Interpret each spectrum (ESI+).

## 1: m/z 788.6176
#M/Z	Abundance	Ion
185.079	5
184.075	100
125.002	15
86.098	18	C5H12N+
Assignment: Level 3: PC 36:1 | C44H86NO8P | [M+H]+. Eluted at 3.9 min.

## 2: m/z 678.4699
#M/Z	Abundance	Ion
678.474	6	precursor
185.079	7
184.075	100
125.001	21
104.108	2
86.098	30	C5H12N+
Assignment: Ion formula C35H69NO9P+; adduct and structure open. Estimated probability 0.98. Eluted at 3.9 min.

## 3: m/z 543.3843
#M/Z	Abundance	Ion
526.373	26
525.376	48	C29H53N2O4S+ (loss of H2O)
413.321	100
336.291	62	C21H38NO2+
184.076	26	C12H10NO+
149.076	81	C5H13N2OS+
132.051	32
102.039	51
81.072	30	C6H9+
78.040	56
Assignment: Likely formula C29H54N2O5S ([M+H]+, ion C29H55N2O5S+). Estimated probability 0.91. Eluted at 3.9 min.
Chance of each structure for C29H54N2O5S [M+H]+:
- CCCCCCCCC=CCCCCCCCC(=O)SCCNC(=O)CCNC(=O)C(O)C(C)(C)CO (in silico): 0.12
- CCCCCCCCC=CCCCCCCCC(=O)NCCSC(=O)CCNC(=O)C(O)C(C)(C)CO: 0.06
- CCCCCCCCC=CCCCCCCCC(=O)NC(C)C(CNC(=O)C(O)C(C)(C)CO)C(=O)S: 0.05
- something else: 0.77

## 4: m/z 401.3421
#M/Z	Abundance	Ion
401.344	100	precursor
383.336	25
175.113	30	C12H15O+
145.100	23	C11H13+
131.089	32
119.086	23	C9H11+
107.087	23	C8H11+
95.087	72	C7H11+
93.072	38
81.071	38	C6H9+
Assignment: Likely formula C27H44O2 ([M+H]+, ion C27H45O2+). Class: Steroids and steroid derivatives. Estimated probability 0.91. Eluted at 4.4 min.
Chance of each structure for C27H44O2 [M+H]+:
- 7-Oxocholesterol, CC(C)CCCC(C)C1CCC2C3C(=O)C=C4CC(O)CCC4(C)C3CCC12C: 0.32
- alfacalcidol, C=C1C(=CC=C2CCCC3(C)C2CCC3C(C)CCCC(C)C)CC(O)CC1O: 0.12
- 5.alpha.Cholest-7-ene-3.beta.ol-6-one, CC(C)CCCC(C)C1CCC2C3=CC(=O)C4CC(O)CCC4(C)C3CCC21C: 0.10
- CC(C)CCCC(C)C1CCC2C3CCC4C(O)C(=O)C=CC4(C)C3CCC12C: 0.09
- CC(C)CCCC(C)C1CCC2C3CCC4CC(=O)C(=O)CC4(C)C3CCC12C: 0.04
- something else: 0.33

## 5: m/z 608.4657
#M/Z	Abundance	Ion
608.463	11	precursor
185.079	6
184.075	100
143.012	2
125.002	41
104.109	18	C5H14NO+
98.985	2	H4O4P+
86.098	38	C5H12N+
85.030	3	C4H5O2+
81.071	3	C6H9+
Assignment: C32H66NO7P, seen as [M+H]+: LPC 24:0. The spectrum gives chain length, not branching or attachment site. Eluted at 4.5 min.

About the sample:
Species: Mus musculus
MS platform: maXis
Run details: material: heart tissue; health: uninfected control
Project: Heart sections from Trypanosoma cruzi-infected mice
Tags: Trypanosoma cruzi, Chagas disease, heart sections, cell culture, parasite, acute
